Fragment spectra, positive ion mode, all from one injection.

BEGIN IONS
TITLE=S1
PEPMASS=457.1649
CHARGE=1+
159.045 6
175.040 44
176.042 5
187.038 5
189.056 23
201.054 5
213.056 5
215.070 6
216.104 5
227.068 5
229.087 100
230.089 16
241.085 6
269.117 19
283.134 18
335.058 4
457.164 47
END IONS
The ion is C28H25O6+. This ion alone may not settle the call. Confidence 0.90. Eluted at 366 s.
Assigned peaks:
457.164 C28H25O6+ (precursor)
269.117 C17H17O3+
241.085 C15H13O3+
229.087 C14H13O3+
215.070 C13H11O3+
201.054 C12H9O3+
189.056 C11H9O3+
187.038 C11H7O3+
175.040 C10H7O3+
159.045 C10H7O2+

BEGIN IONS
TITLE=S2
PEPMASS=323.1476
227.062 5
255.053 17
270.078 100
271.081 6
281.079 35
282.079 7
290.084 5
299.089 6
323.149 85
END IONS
No annotation. Eluted at 369 s.

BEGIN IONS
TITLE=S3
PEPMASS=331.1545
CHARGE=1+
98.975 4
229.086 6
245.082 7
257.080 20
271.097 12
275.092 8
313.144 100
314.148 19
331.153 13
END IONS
Ion C19H23O5+, likely [M+H]+ of C19H22O5; structure open. Confidence 0.94. Eluted at 372 s.
Assigned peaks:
331.153 C19H23O5+ (precursor)
313.144 C19H21O4+ (loss of H2O)
271.097 C16H15O4+ (loss of C3H8O)
257.080 C15H13O4+ (loss of C4H10O)
245.082 C14H13O4+ (loss of C5H10O)
229.086 C14H13O3+

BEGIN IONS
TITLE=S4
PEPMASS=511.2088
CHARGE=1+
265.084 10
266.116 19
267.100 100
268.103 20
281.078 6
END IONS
The ion is C30H32NaO6+. Confidence 0.94. Eluted at 377 s.
Assigned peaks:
281.078 C15H14NaO4+
267.100 C15H16NaO3+
265.084 C15H14NaO3+

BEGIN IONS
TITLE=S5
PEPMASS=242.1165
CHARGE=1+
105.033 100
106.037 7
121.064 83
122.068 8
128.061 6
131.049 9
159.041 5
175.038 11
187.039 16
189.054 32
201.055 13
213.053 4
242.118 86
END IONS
The ion is C15H16NO2+. Confidence 1.00. Eluted at 392 s.
Assigned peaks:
242.118 C15H16NO2+ (precursor)
131.049 C9H7O+
121.064 C8H9O+
105.033 C7H5O+

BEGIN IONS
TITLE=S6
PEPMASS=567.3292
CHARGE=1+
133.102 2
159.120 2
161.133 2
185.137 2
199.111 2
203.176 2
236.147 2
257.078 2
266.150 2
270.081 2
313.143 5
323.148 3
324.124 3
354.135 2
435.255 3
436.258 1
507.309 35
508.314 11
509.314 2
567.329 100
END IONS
The ion is C32H48NaO7+. Confidence 0.98. Eluted at 399 s.
Assigned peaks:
567.329 C32H48NaO7+ (precursor)
323.148 C17H23O6+
313.143 C19H21O4+
257.078 C13H14NaO4+
199.111 C14H15O+
161.133 C12H17+
133.102 C10H13+

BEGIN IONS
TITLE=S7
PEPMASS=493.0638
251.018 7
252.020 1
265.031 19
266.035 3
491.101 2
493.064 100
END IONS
Unknown. Eluted at 402 s.

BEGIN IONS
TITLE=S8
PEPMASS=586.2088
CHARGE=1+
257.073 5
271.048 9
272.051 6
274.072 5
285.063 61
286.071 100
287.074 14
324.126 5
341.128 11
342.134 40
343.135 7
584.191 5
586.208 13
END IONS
Ion C33H32NO9+, likely [M+H]+ of C33H31NO9; structure open. Likely class: Quinolines and derivatives. Confidence 0.94. Eluted at 408 s.
Assigned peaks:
586.208 C33H32NO9+ (precursor)
342.134 C19H20NO5+
286.071 C15H12NO5+
285.063 C15H11NO5+•

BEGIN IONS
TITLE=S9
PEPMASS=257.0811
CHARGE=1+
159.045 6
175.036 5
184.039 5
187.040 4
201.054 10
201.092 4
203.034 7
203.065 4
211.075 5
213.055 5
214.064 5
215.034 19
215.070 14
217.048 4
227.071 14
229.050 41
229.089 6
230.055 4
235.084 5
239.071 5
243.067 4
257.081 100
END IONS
The ion is C15H13O4+. Confidence 1.00. Eluted at 419 s.
Assigned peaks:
257.081 C15H13O4+ (precursor)
239.071 C15H11O3+ (loss of H2O)
229.050 C13H9O4+ (loss of C2H4)
227.071 C14H11O3+ (loss of CH2O)
215.070 C13H11O3+ (loss of C2H2O)
215.034 C12H7O4+ (loss of C3H6)
213.055 C13H9O3+ (loss of C2H4O)
211.075 C14H11O2+ (loss of CH2O2)
203.034 C11H7O4+ (loss of C4H6)
201.092 C13H13O2+ (loss of C2O2)
201.054 C12H9O3+ (loss of C3H4O)

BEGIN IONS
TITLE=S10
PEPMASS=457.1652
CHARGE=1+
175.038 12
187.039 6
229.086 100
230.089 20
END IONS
The ion is C28H25O6+. This ion alone may not settle the call. Confidence 0.94. Eluted at 419 s.
Assigned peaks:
229.086 C14H13O3+
187.039 C11H7O3+

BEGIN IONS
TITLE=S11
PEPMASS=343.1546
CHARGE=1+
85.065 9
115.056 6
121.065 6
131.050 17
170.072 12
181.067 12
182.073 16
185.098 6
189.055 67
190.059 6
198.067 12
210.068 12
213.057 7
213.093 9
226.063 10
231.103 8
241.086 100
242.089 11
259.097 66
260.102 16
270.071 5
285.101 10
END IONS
The ion is C20H23O5+. Confidence 1.00. Eluted at 422 s.
Possible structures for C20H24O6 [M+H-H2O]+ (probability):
COc1ccc2ccc(=O)oc2c1C=CC(CO)COC(=O)CC(C)C: 7%
C=C(COC(=O)CC(C)C)C(O)Cc1c(OC)ccc2ccc(=O)oc12 (in silico): 4%
Casegravol isovalerate, COc1ccc2ccc(=O)oc2c1C=CC(C)(O)COC(=O)CC(C)C: 4%
something else: 85%
Assigned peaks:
259.097 C15H15O4+ (loss of C5H8O)
241.086 C15H13O3+
226.063 C14H10O3+•
210.068 C14H10O2+•
198.067 C13H10O2+•
189.055 C11H9O3+
182.073 C13H10O+•
170.072 C12H10O+•
131.050 C9H7O+
121.065 C8H9O+
85.065 C5H9O+

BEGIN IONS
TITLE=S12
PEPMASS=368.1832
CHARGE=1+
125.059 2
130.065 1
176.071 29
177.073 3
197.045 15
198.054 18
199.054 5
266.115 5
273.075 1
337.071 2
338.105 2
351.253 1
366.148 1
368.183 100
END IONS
The ion is C20H27NNaO4+. This ion alone may not settle the call. Confidence 0.98. Eluted at 424 s.
Assigned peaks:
368.183 C20H27NNaO4+ (precursor)
266.115 C15H17NNaO2+
197.045 C10H8NNaO2+•
176.071 C10H10NO2+
130.065 C9H8N+
125.059 C7H9O2+

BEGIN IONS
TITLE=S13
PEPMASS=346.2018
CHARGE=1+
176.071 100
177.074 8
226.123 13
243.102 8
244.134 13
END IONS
The ion is C20H28NO4+. Confidence 1.00. Eluted at 426 s.
Assigned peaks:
244.134 C15H18NO2+
243.102 C15H15O3+
226.123 C15H16NO+
176.071 C10H10NO2+

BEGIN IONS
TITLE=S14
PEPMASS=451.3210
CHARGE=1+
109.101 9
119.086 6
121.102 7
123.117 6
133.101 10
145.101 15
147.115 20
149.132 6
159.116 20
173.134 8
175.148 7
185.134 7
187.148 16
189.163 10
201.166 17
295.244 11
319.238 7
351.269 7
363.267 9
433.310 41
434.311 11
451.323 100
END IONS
The ion is C30H43O3+. Confidence 1.00. Eluted at 434 s.
Assigned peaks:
451.323 C30H43O3+ (precursor)
433.310 C30H41O2+ (loss of H2O)
363.267 C26H35O+ (loss of C4H8O2)
351.269 C25H35O+
189.163 C14H21+
187.148 C14H19+
175.148 C13H19+
159.116 C12H15+
149.132 C11H17+
145.101 C11H13+
133.101 C10H13+
123.117 C9H15+
121.102 C9H13+
119.086 C9H11+
109.101 C8H13+

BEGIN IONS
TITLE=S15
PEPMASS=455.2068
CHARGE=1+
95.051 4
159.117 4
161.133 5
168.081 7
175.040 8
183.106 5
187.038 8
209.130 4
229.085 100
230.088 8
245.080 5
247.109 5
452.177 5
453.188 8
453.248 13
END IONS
The ion is C26H31O7+. Confidence 0.92. Eluted at 448 s.
Assigned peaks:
245.080 C14H13O4+
229.085 C14H13O3+
159.117 C12H15+

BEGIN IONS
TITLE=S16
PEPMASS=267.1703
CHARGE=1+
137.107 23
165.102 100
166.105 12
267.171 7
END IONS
The ion is C14H23N2O3+. Confidence 0.99. Eluted at 451 s.
Assigned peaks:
267.171 C14H23N2O3+ (precursor)
165.102 C9H13N2O+
137.107 C8H13N2+

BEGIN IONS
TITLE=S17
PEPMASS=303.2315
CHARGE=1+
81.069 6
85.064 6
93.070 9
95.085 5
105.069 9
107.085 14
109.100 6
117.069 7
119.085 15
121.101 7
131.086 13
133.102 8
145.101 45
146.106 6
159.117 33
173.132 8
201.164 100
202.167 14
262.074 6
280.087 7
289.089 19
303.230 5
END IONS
The ion is C20H31O2+. Confidence 1.00. Eluted at 467 s.
Assigned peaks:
303.230 C20H31O2+ (precursor)
201.164 C15H21+
173.132 C13H17+
159.117 C12H15+
145.101 C11H13+
133.102 C10H13+
131.086 C10H11+
121.101 C9H13+
119.085 C9H11+
117.069 C9H9+
107.085 C8H11+
105.069 C8H9+
95.085 C7H11+
93.070 C7H9+
85.064 C5H9O+
81.069 C6H9+

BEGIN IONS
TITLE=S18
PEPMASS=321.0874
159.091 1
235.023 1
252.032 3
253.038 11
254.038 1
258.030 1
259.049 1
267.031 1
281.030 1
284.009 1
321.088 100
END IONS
No confident match or formula. Eluted at 480 s.

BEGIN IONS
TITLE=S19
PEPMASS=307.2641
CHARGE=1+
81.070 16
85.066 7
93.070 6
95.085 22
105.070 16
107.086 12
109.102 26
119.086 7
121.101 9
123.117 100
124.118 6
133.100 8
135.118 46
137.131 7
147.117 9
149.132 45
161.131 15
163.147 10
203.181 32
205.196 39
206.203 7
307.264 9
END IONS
The ion is C20H35O2+. Confidence 1.00. Eluted at 502 s.
Assigned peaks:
307.264 C20H35O2+ (precursor)
149.132 C11H17+
147.117 C11H15+
135.118 C10H15+
133.100 C10H13+
123.117 C9H15+
121.101 C9H13+
119.086 C9H11+
109.102 C8H13+
107.086 C8H11+
105.070 C8H9+
95.085 C7H11+
93.070 C7H9+
81.070 C6H9+

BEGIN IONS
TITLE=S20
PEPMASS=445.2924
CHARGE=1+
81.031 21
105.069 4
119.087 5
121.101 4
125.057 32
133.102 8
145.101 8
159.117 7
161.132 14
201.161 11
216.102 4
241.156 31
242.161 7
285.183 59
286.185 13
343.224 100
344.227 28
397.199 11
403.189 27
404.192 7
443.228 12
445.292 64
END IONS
Ion C25H42NaO5+, likely [M+Na]+ of C25H42O5; structure open. Confidence 0.93. Eluted at 512 s.
Assigned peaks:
445.292 C25H42NaO5+ (precursor)
343.224 C20H32NaO3+
285.183 C17H26NaO2+
241.156 C15H22NaO+
161.132 C12H17+
159.117 C12H15+
145.101 C11H13+
133.102 C10H13+
125.057 C5H10NaO2+
121.101 C9H13+
81.031 C3H6NaO+

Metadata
Source: Citrus sinensis
Instrument: maXis 4G
Preparation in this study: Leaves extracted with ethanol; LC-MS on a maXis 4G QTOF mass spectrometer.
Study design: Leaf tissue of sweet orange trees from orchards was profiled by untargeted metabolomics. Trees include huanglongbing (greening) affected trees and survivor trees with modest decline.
This injection: material: leaf; extract: ethanol; method: maXis 4G LC-MS
Study: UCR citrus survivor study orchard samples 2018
